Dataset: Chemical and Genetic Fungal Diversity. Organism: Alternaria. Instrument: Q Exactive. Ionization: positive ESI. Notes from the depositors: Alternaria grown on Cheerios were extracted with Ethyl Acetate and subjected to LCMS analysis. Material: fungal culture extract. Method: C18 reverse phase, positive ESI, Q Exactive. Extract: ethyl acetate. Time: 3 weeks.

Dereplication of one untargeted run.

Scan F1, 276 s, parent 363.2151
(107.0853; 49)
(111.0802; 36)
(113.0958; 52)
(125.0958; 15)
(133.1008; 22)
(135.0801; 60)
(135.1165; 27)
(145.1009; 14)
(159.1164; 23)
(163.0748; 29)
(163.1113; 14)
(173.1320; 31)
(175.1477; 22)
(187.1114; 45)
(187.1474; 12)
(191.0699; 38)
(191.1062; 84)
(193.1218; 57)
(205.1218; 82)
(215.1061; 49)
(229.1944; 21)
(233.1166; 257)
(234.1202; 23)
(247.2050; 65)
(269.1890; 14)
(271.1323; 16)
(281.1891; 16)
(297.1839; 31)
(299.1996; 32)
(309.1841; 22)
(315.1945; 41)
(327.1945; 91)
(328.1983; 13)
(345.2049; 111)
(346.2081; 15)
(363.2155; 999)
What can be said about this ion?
Ion formula probably C21H31O5+. Confidence 0.77.

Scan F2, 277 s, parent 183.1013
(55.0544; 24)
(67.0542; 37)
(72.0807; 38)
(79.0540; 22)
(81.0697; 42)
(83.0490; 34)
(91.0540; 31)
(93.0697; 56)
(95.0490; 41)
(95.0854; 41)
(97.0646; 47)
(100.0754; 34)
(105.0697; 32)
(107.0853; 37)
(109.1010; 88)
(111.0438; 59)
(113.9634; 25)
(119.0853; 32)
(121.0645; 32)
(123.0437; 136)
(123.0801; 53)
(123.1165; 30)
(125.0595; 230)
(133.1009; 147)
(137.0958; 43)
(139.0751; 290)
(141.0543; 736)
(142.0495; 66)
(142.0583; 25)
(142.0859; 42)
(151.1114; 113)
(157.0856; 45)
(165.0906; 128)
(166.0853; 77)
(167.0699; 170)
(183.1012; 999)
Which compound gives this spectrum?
Ion formula C10H15O3+; adduct and structure open. Confidence 1.00.

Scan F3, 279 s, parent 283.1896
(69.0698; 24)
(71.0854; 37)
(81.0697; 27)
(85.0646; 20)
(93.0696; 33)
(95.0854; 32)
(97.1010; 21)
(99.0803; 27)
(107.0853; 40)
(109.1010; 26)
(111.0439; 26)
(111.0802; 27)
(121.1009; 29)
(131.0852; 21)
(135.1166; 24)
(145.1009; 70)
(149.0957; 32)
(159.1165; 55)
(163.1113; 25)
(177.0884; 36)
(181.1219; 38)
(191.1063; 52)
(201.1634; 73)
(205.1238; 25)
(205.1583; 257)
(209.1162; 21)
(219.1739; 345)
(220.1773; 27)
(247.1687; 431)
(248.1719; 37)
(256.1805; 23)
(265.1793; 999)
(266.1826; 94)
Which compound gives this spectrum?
C16H27O4+; most likely C16H26O4 as [M+H]+. No structure assigned. Confidence 0.98.

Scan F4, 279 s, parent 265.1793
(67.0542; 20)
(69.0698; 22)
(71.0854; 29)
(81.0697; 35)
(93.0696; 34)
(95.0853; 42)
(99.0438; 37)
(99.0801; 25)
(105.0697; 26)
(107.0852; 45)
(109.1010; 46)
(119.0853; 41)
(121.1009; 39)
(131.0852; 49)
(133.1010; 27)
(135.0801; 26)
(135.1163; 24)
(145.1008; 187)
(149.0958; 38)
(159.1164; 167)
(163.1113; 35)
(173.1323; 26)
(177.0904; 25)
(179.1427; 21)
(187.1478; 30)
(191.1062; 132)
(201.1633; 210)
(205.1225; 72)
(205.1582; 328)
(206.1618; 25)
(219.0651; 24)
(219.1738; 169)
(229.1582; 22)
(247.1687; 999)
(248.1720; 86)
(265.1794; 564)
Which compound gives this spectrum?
Ion formula C16H25O3+; adduct and structure open. Confidence 1.00. Possibly an in-source product of F3.

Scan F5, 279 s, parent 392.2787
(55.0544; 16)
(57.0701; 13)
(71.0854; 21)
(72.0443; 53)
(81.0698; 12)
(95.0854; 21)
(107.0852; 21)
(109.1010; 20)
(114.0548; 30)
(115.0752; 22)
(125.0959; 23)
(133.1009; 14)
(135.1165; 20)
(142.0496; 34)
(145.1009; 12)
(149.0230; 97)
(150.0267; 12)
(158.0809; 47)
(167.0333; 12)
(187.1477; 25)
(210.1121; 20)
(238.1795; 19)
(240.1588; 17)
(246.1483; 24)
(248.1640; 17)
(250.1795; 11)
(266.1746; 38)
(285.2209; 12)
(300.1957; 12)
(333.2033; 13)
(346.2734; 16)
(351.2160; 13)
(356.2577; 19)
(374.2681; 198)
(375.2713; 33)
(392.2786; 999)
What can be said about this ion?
Ion formula C23H38NO4+; adduct and structure open. Confidence 0.99.

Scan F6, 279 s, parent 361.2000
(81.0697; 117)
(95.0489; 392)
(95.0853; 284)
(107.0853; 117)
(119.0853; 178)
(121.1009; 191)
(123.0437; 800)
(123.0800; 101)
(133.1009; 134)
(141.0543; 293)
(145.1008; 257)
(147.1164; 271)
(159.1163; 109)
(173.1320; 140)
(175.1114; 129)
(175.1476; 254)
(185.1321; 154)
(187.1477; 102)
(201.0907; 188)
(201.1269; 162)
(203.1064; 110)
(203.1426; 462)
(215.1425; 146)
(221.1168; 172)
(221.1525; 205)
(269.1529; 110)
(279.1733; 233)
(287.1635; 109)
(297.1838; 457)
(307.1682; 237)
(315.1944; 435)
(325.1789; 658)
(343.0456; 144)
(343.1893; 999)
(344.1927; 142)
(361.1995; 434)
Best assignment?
Ion formula C21H29O5+; adduct and structure open. Confidence 1.00.

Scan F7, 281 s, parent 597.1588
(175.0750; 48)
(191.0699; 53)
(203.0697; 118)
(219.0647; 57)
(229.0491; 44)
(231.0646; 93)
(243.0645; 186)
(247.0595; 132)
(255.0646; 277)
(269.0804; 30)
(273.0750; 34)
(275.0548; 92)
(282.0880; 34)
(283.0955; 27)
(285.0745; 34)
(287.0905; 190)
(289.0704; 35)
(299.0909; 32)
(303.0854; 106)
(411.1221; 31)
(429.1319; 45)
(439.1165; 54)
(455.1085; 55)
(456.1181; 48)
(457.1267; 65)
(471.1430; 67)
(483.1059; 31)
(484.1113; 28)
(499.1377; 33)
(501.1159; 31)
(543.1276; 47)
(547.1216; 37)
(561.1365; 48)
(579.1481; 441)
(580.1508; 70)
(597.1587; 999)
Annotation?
Ion formula C30H29O13+; adduct and structure open. Confidence 0.93.

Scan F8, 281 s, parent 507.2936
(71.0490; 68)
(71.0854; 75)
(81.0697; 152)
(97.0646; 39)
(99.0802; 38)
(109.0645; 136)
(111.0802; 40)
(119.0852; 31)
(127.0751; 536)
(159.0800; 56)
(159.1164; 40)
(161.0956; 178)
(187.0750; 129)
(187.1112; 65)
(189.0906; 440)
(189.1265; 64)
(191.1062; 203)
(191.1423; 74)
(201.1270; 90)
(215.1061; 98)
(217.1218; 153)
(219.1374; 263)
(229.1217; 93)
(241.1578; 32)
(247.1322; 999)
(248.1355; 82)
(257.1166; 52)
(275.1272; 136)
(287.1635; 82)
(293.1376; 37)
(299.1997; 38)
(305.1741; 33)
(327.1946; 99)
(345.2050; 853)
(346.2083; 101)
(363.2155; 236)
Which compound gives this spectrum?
Ion formula C28H43O8+; adduct and structure open. Confidence 0.94.

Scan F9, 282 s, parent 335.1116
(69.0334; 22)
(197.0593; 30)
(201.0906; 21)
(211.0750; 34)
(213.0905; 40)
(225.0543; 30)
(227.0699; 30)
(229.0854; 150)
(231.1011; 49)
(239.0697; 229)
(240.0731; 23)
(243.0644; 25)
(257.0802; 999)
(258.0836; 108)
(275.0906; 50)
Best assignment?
Ion formula C17H19O7+; adduct and structure open. Confidence 1.00.

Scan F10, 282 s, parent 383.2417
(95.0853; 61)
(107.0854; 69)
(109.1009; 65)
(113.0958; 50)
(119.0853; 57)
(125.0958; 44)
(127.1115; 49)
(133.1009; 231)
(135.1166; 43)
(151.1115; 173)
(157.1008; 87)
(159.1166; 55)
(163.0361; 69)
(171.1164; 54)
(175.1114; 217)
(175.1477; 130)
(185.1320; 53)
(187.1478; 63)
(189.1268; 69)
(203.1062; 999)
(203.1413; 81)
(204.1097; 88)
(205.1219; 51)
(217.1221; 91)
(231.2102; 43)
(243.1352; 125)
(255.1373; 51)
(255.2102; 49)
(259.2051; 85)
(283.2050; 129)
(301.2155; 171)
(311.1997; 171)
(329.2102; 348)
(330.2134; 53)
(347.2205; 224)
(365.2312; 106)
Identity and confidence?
Ion formula C21H35O6+; adduct and structure open. Confidence 0.96.

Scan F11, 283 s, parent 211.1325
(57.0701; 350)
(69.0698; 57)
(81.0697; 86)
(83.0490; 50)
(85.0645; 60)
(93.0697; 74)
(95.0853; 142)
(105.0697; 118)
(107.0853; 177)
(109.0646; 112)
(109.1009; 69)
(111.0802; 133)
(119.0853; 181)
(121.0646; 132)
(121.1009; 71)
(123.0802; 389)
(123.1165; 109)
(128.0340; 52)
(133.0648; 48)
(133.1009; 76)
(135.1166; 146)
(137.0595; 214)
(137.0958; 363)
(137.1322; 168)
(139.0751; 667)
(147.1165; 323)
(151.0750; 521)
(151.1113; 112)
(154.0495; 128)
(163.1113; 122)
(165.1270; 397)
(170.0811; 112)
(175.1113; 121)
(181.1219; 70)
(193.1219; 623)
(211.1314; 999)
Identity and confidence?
C12H19O3+; most likely C12H18O3 as [M+H]+. No structure assigned. Confidence 0.90.

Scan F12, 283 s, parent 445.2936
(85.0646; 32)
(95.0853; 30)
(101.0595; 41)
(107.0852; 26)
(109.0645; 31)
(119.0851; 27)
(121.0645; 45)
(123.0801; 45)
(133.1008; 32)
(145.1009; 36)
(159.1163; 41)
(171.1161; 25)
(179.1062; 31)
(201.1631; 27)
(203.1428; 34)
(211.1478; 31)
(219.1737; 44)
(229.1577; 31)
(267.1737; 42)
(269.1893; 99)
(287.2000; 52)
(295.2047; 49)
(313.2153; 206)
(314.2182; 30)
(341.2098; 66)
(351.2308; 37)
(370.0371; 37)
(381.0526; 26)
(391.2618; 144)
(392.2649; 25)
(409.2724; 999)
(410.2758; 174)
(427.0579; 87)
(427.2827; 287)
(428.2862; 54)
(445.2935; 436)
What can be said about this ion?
Ion formula C27H41O5+; adduct and structure open. Confidence 1.00.

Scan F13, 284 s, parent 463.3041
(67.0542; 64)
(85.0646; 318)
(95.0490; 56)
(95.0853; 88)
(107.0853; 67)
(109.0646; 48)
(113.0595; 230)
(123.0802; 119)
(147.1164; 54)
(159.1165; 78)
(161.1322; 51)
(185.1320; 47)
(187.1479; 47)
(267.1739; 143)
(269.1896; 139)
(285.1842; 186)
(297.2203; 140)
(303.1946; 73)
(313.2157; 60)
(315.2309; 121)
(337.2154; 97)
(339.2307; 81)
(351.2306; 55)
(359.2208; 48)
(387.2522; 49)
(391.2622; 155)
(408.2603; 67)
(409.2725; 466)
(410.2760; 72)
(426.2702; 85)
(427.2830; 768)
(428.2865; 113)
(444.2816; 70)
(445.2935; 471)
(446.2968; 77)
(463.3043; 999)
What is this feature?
Ion formula C27H43O6+; adduct and structure open. Confidence 1.00.

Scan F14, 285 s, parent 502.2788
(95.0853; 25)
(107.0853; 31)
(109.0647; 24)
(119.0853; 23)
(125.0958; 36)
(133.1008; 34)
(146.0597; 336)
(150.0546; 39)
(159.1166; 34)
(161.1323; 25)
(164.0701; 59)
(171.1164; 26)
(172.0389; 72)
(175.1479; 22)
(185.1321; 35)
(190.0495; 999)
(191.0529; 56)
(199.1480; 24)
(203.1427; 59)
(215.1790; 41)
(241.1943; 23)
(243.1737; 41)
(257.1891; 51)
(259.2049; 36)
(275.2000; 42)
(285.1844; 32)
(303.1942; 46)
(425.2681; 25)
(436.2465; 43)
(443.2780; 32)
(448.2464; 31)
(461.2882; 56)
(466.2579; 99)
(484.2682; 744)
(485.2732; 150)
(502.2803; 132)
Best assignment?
Ion formula C28H40NO7+; adduct and structure open. Confidence 0.97.

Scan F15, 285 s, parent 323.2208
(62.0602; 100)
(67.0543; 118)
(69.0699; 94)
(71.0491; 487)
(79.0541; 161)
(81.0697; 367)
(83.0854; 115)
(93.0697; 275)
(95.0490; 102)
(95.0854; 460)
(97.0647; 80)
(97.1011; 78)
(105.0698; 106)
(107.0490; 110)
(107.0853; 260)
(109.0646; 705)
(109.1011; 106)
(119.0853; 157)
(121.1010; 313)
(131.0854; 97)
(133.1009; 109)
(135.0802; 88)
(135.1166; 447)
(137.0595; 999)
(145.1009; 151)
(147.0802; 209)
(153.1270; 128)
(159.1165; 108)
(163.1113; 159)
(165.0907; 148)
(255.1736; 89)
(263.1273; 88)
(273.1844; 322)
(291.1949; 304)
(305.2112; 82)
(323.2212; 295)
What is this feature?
Ion formula C19H31O4+; adduct and structure open. Confidence 1.00.

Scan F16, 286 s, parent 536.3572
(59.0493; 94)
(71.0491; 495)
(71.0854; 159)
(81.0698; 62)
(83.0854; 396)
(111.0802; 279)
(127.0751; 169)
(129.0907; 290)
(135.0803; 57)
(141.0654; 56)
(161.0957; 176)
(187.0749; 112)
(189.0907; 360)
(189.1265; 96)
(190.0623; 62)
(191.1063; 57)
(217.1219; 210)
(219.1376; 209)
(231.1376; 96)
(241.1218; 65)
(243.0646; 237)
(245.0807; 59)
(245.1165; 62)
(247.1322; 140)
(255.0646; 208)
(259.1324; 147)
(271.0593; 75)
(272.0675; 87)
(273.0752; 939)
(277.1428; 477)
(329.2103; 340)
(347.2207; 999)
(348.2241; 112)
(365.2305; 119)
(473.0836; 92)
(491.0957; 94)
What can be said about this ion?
Ion formula probably C30H50NO7+. Confidence 0.56.

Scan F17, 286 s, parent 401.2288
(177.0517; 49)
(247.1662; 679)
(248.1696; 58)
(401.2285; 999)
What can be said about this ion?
C22H34NaO5+; most likely C22H34O5 as [M+Na]+. No structure assigned. Confidence 1.00.
Possible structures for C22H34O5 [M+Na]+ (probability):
Tricycloalternarene 7b, COC1CCC2=C(CC3C(C(C)CCC(O)C(C)(C)O)=CCC3(C)O2)C1=O (0.09)
Tricycloalternarene 7a, COC1CCC(=O)C2=C1OC1(C)CC=C(C(C)CCC(O)C(C)(C)O)C1C2 (0.07)
not listed (0.84)

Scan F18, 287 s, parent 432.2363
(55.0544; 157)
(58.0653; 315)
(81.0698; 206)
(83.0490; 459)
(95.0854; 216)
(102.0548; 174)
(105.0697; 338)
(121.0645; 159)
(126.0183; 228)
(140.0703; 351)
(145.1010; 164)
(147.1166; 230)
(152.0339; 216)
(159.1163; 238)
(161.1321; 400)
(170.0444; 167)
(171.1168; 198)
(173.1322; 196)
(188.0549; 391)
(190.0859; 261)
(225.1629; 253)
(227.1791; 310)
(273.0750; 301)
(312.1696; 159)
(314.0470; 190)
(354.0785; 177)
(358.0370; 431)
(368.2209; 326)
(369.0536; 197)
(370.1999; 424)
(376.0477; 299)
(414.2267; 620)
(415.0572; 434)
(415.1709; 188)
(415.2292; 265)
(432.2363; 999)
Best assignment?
C24H34NO6+; most likely C24H33NO6 as [M+H]+. No structure assigned. Confidence 0.97.
